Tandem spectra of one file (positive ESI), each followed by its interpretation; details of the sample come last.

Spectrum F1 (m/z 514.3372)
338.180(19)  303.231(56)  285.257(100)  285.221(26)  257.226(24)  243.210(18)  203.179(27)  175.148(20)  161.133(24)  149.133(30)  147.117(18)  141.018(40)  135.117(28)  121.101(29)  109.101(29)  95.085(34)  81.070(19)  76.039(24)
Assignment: Fragments: 303.231 C20H31O2+, 285.257 C21H33+, 149.133 C11H17+, 141.018 C6H5O4+, 109.101 C8H13+, 95.085 C7H11+. Ion formula C27H48NO8+; adduct and structure open. Class: Steroids and steroid derivatives. Retention time: 4.9 min.

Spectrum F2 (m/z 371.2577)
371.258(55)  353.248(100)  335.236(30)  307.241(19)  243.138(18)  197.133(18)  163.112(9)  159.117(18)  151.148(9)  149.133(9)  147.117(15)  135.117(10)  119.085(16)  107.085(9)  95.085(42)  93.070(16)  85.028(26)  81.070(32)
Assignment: Assigned ions: 353.248 C24H33O2+, 335.236 C24H31O+, 95.085 C7H11+, 81.070 C6H9+. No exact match. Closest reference: Deoxycholic acid, CC(CCC(=O)O)C1CCC2C3CCC4CC(O)CCC4(C)C3CC(O)C12C ([M+H-H2O]+ 375.2894), shifted by -4.0313 (-H4). Ion formula C24H35O3+. The scaffold is a hypothesis. Retention time: 4.6 min.

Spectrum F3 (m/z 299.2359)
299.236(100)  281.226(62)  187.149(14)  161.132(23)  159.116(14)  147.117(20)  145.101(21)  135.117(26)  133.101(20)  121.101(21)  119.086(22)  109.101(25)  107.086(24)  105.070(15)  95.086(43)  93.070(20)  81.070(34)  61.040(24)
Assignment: Ion formula C21H31O+; adduct and structure open. Class: Steroids and steroid derivatives. Retention time: 4.7 min.

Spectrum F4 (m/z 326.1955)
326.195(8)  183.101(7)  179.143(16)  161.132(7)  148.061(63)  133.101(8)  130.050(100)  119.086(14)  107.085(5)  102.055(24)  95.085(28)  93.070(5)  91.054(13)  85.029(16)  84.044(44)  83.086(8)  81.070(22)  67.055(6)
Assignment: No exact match. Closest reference: FA 11:1 amide of glutamic acid ([M+H]+ 314.1962), shifted by +12.0000 (+C). That gives C17H27NO5 ([M+H]+). The link is tentative. Retention time: 5.0 min.

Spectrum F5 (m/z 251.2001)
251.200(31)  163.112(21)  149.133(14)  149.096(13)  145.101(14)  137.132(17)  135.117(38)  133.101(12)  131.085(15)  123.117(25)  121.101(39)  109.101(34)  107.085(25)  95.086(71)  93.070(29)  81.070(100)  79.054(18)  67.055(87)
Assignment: Assigned ions: 135.117 C10H15+, 121.101 C9H13+, 109.101 C8H13+, 95.086 C7H11+, 81.070 C6H9+, 67.055 C5H7+. Ion formula C16H27O2+; adduct and structure open. Class: Fatty Acyls. Retention time: 4.8 min.

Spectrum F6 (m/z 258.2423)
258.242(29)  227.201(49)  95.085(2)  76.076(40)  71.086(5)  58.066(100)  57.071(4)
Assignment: C15H32NO2+; most likely C15H31NO2 as [M+H]+. No structure assigned. Class: Fatty Acyls. Retention time: 5.3 min.
Ranked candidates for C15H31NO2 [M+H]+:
  Lauric isopropanolamide, CCCCCCCCCCCC(=O)NCC(C)O (30%)
  N-(3-hydroxypropyl)dodecanamide, CCCCCCCCCCCC(=O)NCCCO (3%)
  not listed (67%)

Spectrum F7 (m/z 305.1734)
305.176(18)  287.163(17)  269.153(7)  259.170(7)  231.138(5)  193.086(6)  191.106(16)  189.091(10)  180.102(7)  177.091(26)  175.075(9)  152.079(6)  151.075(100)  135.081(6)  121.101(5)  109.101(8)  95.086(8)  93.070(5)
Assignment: Ion formula C18H25O4+; adduct and structure open. Class: Benzopyrans. Retention time: 5.0 min.

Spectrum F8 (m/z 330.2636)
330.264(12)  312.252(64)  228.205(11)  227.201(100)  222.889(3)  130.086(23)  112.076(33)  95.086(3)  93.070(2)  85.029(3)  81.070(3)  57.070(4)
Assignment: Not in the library, but it fragments like Lauryl diethanolamide (CCCCCCCCCCCC(=O)N(CCO)CCO) offset by +42.0106 = +C2H2O. Formula C18H35NO4, [M+H]+. The scaffold is a hypothesis. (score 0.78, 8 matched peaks). Retention time: 5.3 min.

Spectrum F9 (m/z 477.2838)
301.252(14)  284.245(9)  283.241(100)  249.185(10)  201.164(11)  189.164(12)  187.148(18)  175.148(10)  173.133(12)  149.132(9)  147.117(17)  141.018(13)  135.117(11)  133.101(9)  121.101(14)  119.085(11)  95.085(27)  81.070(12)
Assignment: Best ion formula, uncertain: C27H41O7+. Retention time: 4.5 min.

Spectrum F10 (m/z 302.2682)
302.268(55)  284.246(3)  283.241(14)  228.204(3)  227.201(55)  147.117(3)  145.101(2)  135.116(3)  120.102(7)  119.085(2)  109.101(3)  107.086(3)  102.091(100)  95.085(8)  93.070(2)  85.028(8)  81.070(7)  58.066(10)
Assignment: Ion formula C17H36NO3+; adduct and structure open. Class: Fatty Acyls. Retention time: 5.3 min.
Ranked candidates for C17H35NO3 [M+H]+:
  2-[2-hydroxyethyl(methyl)amino]ethyl dodecanoate, CCCCCCCCCCCC(=O)OCCN(C)CCO (8%)
  N-(2-hydroxyethyl)-N-(2-hydroxypropyl)dodecanamide, CCCCCCCCCCCC(=O)N(CCO)CC(C)O (3%)
  not listed (89%)

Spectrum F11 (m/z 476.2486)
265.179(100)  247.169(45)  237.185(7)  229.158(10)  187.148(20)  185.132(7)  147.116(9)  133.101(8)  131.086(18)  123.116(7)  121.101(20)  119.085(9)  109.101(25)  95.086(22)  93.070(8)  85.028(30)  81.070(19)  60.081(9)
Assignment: C22H38NO10+; most likely C22H34O10 as [M+NH4]+. No structure assigned. Retention time: 4.9 min.

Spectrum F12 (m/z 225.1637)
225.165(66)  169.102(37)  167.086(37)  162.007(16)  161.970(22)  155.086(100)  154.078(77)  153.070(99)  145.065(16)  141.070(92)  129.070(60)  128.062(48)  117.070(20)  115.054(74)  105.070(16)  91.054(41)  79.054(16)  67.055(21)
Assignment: Ion formula C17H21+; adduct and structure open. Retention time: 5.1 min.

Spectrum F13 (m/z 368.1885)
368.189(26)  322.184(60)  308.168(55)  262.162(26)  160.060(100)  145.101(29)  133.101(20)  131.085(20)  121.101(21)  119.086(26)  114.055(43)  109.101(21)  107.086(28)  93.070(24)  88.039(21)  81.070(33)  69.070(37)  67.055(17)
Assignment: Assigned ions: 322.184 C18H28NO2S+, 308.168 C17H26NO2S+, 160.060 C6H10NO4+, 114.055 C5H8NO2+, 81.070 C6H9+, 69.070 C5H9+. C19H30NO4S+; most likely C19H29NO4S as [M+H]+. No structure assigned. Retention time: 4.5 min.

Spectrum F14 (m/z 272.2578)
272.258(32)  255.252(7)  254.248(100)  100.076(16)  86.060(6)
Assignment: C16H34NO2+; most likely C16H33NO2 as [M+H]+. No structure assigned. Retention time: 5.1 min.
Ranked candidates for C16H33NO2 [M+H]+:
  CCCCCCCCCCCCN1CCOC(O)C1 (in silico) (11%)
  not listed (89%)

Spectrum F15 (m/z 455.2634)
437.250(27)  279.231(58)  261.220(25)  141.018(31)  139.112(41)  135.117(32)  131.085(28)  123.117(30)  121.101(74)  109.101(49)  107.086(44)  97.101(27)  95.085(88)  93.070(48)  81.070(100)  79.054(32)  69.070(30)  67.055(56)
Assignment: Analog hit: FA 18:3 | [M+H]+ | delta +176.0321 | +C6H8O6. So [M+H]+ of C24H38O8. The link is tentative. Retention time: 4.9 min.

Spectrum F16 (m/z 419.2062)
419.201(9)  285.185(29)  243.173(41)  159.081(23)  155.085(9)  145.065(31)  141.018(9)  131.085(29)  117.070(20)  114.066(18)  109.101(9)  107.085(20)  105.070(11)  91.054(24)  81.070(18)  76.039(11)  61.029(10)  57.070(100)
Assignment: Ion formula C23H31O7+; adduct and structure open. Retention time: 5.1 min.

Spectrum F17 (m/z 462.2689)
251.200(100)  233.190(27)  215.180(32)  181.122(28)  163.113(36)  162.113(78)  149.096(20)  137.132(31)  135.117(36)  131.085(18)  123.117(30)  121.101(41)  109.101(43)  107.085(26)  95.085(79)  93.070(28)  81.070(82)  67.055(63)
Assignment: Ion formula C22H40NO9+; adduct and structure open. Retention time: 4.8 min.

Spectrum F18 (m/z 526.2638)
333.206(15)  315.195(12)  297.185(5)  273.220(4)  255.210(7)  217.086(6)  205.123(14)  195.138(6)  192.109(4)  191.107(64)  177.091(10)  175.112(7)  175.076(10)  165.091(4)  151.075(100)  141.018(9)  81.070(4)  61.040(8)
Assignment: C26H40NO10+; most likely C26H36O10 as [M+NH4]+. No structure assigned. Class: Organooxygen compounds. Retention time: 4.6 min.

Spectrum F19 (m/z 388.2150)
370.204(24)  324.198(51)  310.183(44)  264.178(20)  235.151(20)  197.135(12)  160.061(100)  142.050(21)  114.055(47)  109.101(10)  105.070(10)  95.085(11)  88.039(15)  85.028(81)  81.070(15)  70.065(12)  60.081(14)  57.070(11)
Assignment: Best ion formula, uncertain: C19H34NO5S+. This ion alone may not settle the call. Retention time: 4.7 min.

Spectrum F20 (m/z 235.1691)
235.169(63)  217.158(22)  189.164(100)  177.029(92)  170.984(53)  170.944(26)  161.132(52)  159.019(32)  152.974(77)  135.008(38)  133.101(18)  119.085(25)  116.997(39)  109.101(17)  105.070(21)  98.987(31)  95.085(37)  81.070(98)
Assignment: Peaks explained: 189.164 C14H21+, 161.132 C12H17+, 81.070 C6H9+. Ion formula C15H23O2+; adduct and structure open. Retention time: 5.1 min.

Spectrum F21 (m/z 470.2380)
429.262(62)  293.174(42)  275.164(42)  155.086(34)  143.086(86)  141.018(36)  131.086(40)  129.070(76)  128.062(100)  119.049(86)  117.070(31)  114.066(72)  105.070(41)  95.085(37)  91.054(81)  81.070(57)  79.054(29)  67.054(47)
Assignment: Main product ions: 143.086 C11H11+, 129.070 C10H9+, 119.049 C8H7O+, 91.054 C7H7+, 81.070 C6H9+, 67.054 C5H7+. C23H36NO9+; most likely C23H32O9 as [M+NH4]+. No structure assigned. Class: Fatty Acyls. Retention time: 4.6 min.

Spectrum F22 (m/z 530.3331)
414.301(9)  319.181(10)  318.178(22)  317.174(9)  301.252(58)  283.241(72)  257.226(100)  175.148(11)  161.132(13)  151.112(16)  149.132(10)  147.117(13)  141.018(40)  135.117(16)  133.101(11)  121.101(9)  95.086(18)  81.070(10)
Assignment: C27H48NO9+; most likely C27H44O9 as [M+NH4]+. No structure assigned. Class: Steroids and steroid derivatives. Retention time: 4.5 min.
Ranked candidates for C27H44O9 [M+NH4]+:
  Pregnanetriol 3a-O-b-glucuronide, CC(O)C1(O)CCC2C3CCC4CC(OC5OC(C(=O)O)C(O)C(O)C5O)CCC4(C)C3CCC21C (14%)
  CC12CCC(O)CC1CCC1C2CCC2(C)C(C(CO)OC3OC(C(=O)O)C(O)C(O)C3O)CCC12 (4%)
  not listed (82%)

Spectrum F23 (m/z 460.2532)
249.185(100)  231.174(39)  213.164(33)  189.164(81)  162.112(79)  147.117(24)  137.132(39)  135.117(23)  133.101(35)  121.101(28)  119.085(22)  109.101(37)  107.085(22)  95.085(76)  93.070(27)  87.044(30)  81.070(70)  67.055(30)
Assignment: Ion formula C22H38NO9+; adduct and structure open. Retention time: 4.9 min.

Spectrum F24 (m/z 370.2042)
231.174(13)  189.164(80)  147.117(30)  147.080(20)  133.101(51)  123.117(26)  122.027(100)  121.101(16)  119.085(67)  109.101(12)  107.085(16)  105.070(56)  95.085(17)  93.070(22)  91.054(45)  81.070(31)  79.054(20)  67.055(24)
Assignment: Fragments: 189.164 C14H21+, 133.101 C10H13+, 122.027 C3H8NO2S+, 119.085 C9H11+, 105.070 C8H9+, 91.054 C7H7+. C19H32NO4S+; most likely C19H31NO4S as [M+H]+. No structure assigned. Retention time: 4.9 min.
Ranked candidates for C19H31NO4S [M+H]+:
  CCCCCCCC=CC=CC=CC(CC(=O)O)SCC(N)C(=O)O (in silico) (14%)
  not listed (86%)

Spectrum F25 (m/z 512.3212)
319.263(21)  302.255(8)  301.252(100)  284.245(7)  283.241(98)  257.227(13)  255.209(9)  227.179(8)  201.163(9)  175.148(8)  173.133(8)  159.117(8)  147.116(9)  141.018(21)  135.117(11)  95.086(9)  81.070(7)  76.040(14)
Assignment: Main product ions: 301.252 C21H33O+, 283.241 C21H31+. C27H46NO8+; most likely C27H42O8 as [M+NH4]+. No structure assigned. Class: Steroids and steroid derivatives. Retention time: 5.0 min.
Ranked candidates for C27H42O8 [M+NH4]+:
  CC(=O)C1CCC2C3CCC4CC(OC5OC(C(=O)O)C(O)C(O)C5O)CCC4(C)C3CCC12C (in silico) (19%)
  not listed (81%)

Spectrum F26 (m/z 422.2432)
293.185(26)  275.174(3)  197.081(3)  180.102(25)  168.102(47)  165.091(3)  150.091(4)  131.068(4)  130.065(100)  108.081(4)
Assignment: C25H32N3O3+; most likely C25H31N3O3 as [M+H]+. No structure assigned. Retention time: 4.9 min.

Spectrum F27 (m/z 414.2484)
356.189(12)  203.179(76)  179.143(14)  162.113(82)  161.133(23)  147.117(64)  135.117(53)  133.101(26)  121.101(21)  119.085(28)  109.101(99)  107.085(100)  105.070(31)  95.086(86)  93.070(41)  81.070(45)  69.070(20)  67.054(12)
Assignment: Ion formula C21H36NO7+; adduct and structure open. Retention time: 5.1 min.

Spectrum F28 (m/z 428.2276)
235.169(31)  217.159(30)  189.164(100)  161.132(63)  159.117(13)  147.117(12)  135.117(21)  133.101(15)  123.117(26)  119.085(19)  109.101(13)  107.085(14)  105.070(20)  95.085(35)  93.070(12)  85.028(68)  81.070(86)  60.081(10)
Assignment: Fragment formulas: 189.164 C14H21+, 81.070 C6H9+. C21H34NO8+; most likely C21H30O8 as [M+NH4]+. No structure assigned. Retention time: 5.1 min.

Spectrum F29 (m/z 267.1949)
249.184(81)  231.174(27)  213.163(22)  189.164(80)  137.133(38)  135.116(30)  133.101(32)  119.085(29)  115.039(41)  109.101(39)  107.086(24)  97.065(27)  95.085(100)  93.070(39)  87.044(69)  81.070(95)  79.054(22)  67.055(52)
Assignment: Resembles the [M+H-H2O]+ spectrum of FA 17:2;O (m/z 265.2162); the precursor differs by +O -CH2. Ion formula C16H27O3+. The formula is firmer than the structure. Retention time: 4.9 min.

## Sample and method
Sample origin: Homo sapiens
Instrument: Q Exactive
Material: urine
Method: C18 RP-UHPLC, positive mode, Q Exactive
Project: IIN - Seed Urine Data
